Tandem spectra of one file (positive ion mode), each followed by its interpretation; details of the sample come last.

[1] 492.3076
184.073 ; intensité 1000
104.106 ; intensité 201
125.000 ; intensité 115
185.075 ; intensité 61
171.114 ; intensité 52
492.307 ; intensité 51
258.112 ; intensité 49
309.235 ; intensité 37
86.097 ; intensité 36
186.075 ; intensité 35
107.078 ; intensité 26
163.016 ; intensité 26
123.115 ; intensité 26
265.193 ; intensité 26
Lipid: LPC 16:2 (C24H46NO7P, [M+H]+). The chain is known only by its carbons and double bonds. tR 3.0 min.
Peaks: 104.106 = C5H14NO+; 125.000 = C2H6O4P+; 184.073 = C5H15NO4P+; 258.112 = C15H16NO3+; 492.307 = precursor

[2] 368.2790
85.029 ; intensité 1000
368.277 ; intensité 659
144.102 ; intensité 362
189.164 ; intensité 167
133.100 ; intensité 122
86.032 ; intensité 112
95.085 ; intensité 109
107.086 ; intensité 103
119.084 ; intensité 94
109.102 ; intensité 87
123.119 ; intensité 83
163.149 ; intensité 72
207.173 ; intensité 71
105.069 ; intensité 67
The ion is C21H38NO4+. tR 3.0 min.
Peaks: 85.029 = C4H5O2+; 95.085 = C7H11+; 105.069 = C8H9+; 107.086 = C8H11+; 109.102 = C8H13+; 133.100 = C10H13+; 144.102 = C7H14NO2+; 163.149 = C12H19+; 189.164 = C14H21+; 368.277 = precursor

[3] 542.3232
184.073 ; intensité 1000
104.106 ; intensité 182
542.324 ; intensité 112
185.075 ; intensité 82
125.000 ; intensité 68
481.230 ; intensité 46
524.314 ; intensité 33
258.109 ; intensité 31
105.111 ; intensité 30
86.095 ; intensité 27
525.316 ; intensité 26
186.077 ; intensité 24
lysophosphatidylcholine; LPC 20:5; C28H48NO7P; [M+H]+. tR 3.1 min.
Peaks: 104.106 = C5H14NO+; 125.000 = C2H6O4P+; 184.073 = C5H15NO4P+; 542.324 = precursor

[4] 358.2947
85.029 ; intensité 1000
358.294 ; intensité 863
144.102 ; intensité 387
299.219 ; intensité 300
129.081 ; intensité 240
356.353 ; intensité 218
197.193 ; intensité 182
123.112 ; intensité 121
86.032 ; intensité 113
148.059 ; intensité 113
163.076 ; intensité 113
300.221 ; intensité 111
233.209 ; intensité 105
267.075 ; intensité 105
Level 3: CAR 13:0 | C20H39NO4 | [M+H]+. tR 3.4 min.
Peaks: 85.029 = C4H5O2+; 144.102 = C7H14NO2+; 163.076 = C10H11O2+; 358.294 = precursor

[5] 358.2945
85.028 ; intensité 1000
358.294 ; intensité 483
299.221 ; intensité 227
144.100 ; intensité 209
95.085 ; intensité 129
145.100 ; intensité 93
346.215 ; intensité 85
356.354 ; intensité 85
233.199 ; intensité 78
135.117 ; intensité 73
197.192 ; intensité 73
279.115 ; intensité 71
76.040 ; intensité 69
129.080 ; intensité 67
The ion is C20H40NO4+. Class: Fatty Acyls. tR 3.4 min.
Peaks: 76.040 = C2H6NO2+; 85.028 = C4H5O2+; 95.085 = C7H11+; 135.117 = C10H15+; 299.221 = C17H31O4+ (loss of C3H9N); 358.294 = precursor

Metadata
Species: Mus musculus
Acquired on: impact
This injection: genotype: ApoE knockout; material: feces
Project: ApoE-Knockout Mice Hypoxia Antibiotics
MassIVE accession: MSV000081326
